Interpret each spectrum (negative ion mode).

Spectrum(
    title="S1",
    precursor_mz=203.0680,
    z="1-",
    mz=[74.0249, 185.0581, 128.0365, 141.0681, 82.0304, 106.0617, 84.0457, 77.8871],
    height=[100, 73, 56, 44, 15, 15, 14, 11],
    assignment=["C2H4NO2-", "C7H9N2O4-", "C5H6NO3-", "C6H9N2O2-", "C4H4NO-", "", "C4H6NO-", ""]
)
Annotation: Ion formula C7H11N2O5-; adduct and structure open. Class: Carboxylic acids and derivatives. Elutes at 756 s. Collision energy 53.

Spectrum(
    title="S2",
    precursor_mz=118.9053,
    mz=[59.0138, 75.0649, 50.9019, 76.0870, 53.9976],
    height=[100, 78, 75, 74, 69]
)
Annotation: Unknown. Elutes at 879 s. Collision energy 53.

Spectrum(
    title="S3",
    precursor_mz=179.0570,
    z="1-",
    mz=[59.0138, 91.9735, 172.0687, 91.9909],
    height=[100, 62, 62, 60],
    assignment=["C2H3O2-", "", "", ""]
)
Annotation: Ion formula C7H7N4O2-; adduct and structure open. Elutes at 908 s. Collision energy 53.

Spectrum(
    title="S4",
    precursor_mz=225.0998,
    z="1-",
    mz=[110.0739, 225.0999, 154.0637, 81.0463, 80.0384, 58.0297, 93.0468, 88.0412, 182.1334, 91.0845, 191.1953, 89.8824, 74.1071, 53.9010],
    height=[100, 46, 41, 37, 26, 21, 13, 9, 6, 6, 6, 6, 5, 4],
    assignment=["", "C9H13N4O3- precursor", "", "C4H5N2-", "C4H4N2-•", "C2H4NO-", "C5H5N2-", "C3H6NO2-", "", "", "", "", "", ""]
)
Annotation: Likely formula C9H14N4O3 ([M-H]-, ion C9H13N4O3-). Class: Carboxylic acids and derivatives. Elutes at 1010 s. Collision energy 53.
Possible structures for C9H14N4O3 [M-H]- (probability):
Alanylhistidine, CC(N)C(=O)NC(Cc1cnc[nH]1)C(=O)O: 42%
Carnosine, NCCC(=O)NC(Cc1cnc[nH]1)C(=O)O: 34%
none of these: 24%

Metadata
Sample origin: Rattus norvegicus
Mass spectrometer: Thermo Q Exactive Orbitrap
Preparation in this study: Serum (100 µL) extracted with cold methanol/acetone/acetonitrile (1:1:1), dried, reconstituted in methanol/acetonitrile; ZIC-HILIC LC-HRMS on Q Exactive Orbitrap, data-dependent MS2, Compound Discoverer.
Sample metadata: time: 3 weeks treatment; material: serum; health: chronic social isolation (depression model); treatment: vehicle (saline); chromatography: HILIC; SeQuant ZIC-HILIC (150 x 2.1mm,5um)
Title: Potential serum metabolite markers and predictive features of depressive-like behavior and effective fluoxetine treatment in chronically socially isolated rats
